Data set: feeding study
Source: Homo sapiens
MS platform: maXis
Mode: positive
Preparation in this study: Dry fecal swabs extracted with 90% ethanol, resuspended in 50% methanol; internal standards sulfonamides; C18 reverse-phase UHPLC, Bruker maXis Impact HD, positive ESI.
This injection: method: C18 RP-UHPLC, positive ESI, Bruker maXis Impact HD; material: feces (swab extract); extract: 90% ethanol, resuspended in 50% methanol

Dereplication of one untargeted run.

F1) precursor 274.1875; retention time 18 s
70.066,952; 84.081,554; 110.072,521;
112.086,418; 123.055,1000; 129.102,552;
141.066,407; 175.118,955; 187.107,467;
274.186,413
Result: Best ion formula, uncertain: C11H24N5O3+.
Assigned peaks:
- 274.186 C11H24N5O3+ precursor
- 187.107 C8H15N2O3+ (loss of C3H9N3)
- 175.118 C6H15N4O2+ (loss of C5H9NO)
- 141.066 C6H9N2O2+
- 129.102 C6H13N2O+
- 123.055 C6H7N2O+
- 112.086 C5H10N3+
- 110.072 C5H8N3+
- 84.081 C5H10N+
- 70.066 C4H8N+
Ranked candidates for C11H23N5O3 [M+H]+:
- Valylarginine, CC(C)C(N)C(=O)NC(CCCNC(=N)N)C(=O)O (0.23)
- Arg-Val, CC(C)C(NC(=O)C(N)CCCNC(=N)N)C(=O)O (0.07)
- not listed (0.70)

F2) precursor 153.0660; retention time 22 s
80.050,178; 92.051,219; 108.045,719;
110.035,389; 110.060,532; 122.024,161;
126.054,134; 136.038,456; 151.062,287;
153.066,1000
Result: C7H8N2O2, seen as [M+H]+; assigned to N1-Methyl-2-pyridone-5-carboxamide, Cn1cc(C(N)=O)ccc1=O.
Assigned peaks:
- 136.038 C7H6NO2+ (loss of NH3)
- 126.054 C6H8NO2+ (loss of HCN)
- 122.024 C6H4NO2+ (loss of CH5N)
- 110.060 C6H8NO+ (loss of HNCO)
- 110.035 C6H6O2+•
- 108.045 C6H6NO+ (loss of CH3NO)
- 80.050 C5H6N+ (loss of C2H3NO2)
Ranked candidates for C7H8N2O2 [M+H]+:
- N1-Methyl-2-pyridone-5-carboxamide, Cn1cc(C(N)=O)ccc1=O (1.00)
- not listed (0.00)

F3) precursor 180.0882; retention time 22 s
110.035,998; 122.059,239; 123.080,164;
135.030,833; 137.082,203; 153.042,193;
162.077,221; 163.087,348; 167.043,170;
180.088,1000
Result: Ion C7H10N5O+, likely [M+H]+ of C7H9N5O; structure open.
Assigned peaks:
- 180.088 C7H10N5O+ precursor
- 162.077 C7H8N5+ (loss of H2O)
- 137.082 C6H9N4+ (loss of HNCO)
- 135.030 C5H3N4O+ (loss of C2H7N)
- 122.059 C5H6N4+•
- 110.035 C4H4N3O+ (loss of C3H6N2)
Ranked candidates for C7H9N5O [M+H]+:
- CN(C)c1nc2nc[nH]c2c(=O)[nH]1 (0.32)
- not listed (0.68)

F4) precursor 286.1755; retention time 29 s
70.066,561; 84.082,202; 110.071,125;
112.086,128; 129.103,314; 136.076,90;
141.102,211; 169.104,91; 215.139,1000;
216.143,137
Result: Ion C13H24N3O4+, likely [M+H]+ of C13H23N3O4; structure open.
Assigned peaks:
- 215.139 C10H19N2O3+ (loss of C3H5NO)
- 141.102 C7H13N2O+
- 136.076 C8H10NO+
- 129.103 C6H13N2O+
- 112.086 C5H10N3+
- 110.071 C5H8N3+
- 70.066 C4H8N+
Ranked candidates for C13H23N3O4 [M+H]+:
- Ala-Pro-Val, CC(N)C(=O)N1CCCC1C(=O)NC(C(=O)O)C(C)C (0.27)
- not listed (0.73)

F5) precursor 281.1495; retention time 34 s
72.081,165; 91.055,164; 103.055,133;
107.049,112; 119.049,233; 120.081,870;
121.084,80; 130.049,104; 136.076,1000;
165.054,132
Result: Ion C14H21N2O4+, likely [M+H]+ of C14H20N2O4; structure open.
Assigned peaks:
- 165.054 C9H9O3+
- 136.076 C8H10NO+
- 130.049 C5H8NO3+
- 120.081 C8H10N+
- 119.049 C8H7O+
- 107.049 C7H7O+
- 103.055 C8H7+
- 91.055 C7H7+
- 72.081 C4H10N+
Ranked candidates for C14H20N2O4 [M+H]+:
- Val-Tyr, CC(C)C(N)C(=O)NC(Cc1ccc(O)cc1)C(=O)O (0.13)
- 2-(5-aminopentanoylamino)-3-(4-hydroxyphenyl)propanoic acid, NCCCCC(=O)NC(Cc1ccc(O)cc1)C(=O)O (0.09)
- Tyrosyl-Valine, CC(C)C(NC(=O)C(N)Cc1ccc(O)cc1)C(=O)O (0.06)
- not listed (0.72)

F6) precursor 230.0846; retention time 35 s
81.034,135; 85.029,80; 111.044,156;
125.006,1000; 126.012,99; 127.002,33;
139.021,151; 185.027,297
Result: Ion formula C10H16NO3S+; adduct and structure open.
Assigned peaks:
- 185.027 C8H9O3S+ (loss of C2H7N)
- 139.021 C7H7OS+ (loss of C3H9NO2)
- 125.006 C6H5OS+
- 111.044 C6H7O2+
- 85.029 C4H5O2+
- 81.034 C5H5O+

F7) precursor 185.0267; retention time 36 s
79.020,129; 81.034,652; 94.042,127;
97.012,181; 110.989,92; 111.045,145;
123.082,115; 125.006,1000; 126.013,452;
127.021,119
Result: Best ion formula, uncertain: C8H9O3S+. May be an in-source fragment. Possibly an in-source product of F6.
Assigned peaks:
- 127.021 C6H7OS+ (loss of C2H2O2)
- 126.013 C6H6OS+•
- 125.006 C6H5OS+ (loss of C2H4O2)
- 111.045 C6H7O2+ (loss of C2H2OS)
- 110.989 C5H3OS+ (loss of C3H6O2)
- 94.042 C6H6O+•
- 81.034 C5H5O+

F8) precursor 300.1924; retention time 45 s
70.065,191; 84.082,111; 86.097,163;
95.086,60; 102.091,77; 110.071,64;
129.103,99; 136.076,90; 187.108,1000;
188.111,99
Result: Ion C14H26N3O4+, likely [M+H]+ of C14H25N3O4; structure open.
Assigned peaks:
- 187.108 C8H15N2O3+
- 136.076 C8H10NO+
- 129.103 C6H13N2O+
- 110.071 C5H8N3+
- 102.091 C5H12NO+
- 95.086 C7H11+
- 86.097 C5H12N+
- 84.082 C5H10N+
- 70.065 C4H8N+
Ranked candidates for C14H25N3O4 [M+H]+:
- Ile-Pro-Ala, CCC(C)C(N)C(=O)N1CCCC1C(=O)NC(C)C(=O)O (0.06)
- Leu-Pro-Ala, CC(C)CC(N)C(=O)N1CCCC1C(=O)NC(C)C(=O)O (0.04)
- not listed (0.90)
